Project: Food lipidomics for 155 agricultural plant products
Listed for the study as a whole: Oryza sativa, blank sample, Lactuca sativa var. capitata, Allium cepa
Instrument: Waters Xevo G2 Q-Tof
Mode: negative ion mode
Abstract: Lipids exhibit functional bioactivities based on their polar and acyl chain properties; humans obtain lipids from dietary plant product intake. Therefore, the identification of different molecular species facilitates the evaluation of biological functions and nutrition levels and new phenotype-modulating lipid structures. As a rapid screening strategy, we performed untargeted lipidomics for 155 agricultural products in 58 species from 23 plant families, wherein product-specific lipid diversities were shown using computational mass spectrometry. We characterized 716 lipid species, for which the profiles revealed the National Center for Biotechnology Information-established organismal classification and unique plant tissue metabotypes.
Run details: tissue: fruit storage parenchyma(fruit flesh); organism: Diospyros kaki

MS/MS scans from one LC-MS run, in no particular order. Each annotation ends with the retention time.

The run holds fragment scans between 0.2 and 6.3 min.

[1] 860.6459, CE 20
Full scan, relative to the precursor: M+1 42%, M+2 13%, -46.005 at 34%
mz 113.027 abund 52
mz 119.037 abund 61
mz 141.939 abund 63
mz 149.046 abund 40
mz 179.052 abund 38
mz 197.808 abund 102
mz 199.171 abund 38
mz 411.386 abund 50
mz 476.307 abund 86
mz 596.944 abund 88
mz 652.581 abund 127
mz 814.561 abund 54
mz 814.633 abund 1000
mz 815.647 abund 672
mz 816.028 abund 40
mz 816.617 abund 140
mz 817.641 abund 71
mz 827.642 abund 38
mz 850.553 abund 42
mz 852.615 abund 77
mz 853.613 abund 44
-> Composition C47H90NO12-; not identified further. Likely class: Sphingolipids. tR 4.8 min.
Fragment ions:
- 817.641 C46H89O11- (loss of HNCO)
- 816.617 C45H86NO11- (loss of C2H4O)
- 814.633 C46H88NO10- (loss of CH2O2)
- 411.386 C26H51O3-

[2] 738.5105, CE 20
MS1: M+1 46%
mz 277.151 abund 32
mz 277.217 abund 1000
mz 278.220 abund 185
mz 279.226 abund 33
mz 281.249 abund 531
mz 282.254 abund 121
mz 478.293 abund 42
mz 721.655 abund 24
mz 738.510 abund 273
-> Level 3: PE 18:1_18:3 | C41H74NO8P | [M-H]-. tR 4.1 min.
Fragment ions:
- 738.510 C41H73NO8P- (precursor)
- 478.293 C23H45NO7P-
- 281.249 C18H33O2-
- 277.217 C18H29O2-

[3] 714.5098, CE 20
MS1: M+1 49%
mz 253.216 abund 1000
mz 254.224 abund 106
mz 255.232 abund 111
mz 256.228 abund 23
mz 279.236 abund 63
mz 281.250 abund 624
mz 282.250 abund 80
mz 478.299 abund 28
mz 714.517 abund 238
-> [M-H]- of PE 16:1_18:1, C39H74NO8P (rule-based lipid annotation). tR 4.2 min.
Fragment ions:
- 281.250 C18H33O2-
- 279.236 C18H31O2-
- 255.232 C16H31O2-
- 253.216 C16H29O2-

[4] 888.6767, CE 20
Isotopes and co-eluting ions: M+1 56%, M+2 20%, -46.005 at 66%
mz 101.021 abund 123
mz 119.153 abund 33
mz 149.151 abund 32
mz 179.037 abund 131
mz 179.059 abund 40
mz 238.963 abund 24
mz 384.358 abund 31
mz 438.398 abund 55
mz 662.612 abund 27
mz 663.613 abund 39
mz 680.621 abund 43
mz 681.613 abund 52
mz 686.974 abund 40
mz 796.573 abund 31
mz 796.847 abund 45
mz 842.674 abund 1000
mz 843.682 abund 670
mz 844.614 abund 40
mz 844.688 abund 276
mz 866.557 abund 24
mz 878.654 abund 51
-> Composition C49H94NO12-; not identified further. tR 5.3 min.
Fragment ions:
- 844.614 C46H86NO12- (loss of C3H8)
- 842.674 C48H92NO10- (loss of CH2O2)
- 681.613 C46H81O3-
- 680.621 C42H82NO5-
- 438.398 C27H52NO3-

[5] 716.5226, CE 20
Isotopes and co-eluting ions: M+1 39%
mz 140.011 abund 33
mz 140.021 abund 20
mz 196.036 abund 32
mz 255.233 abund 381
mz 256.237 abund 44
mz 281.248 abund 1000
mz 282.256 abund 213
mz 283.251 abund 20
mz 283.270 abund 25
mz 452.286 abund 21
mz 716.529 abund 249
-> Fragments are those of a phosphatidylethanolamine. Mass fits PE 16:0_18:1, C39H76NO8P, as [M-H]-. tR 4.5 min.
Fragment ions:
- 716.529 C39H75NO8P- (precursor)
- 281.248 C18H33O2-
- 255.233 C16H31O2-
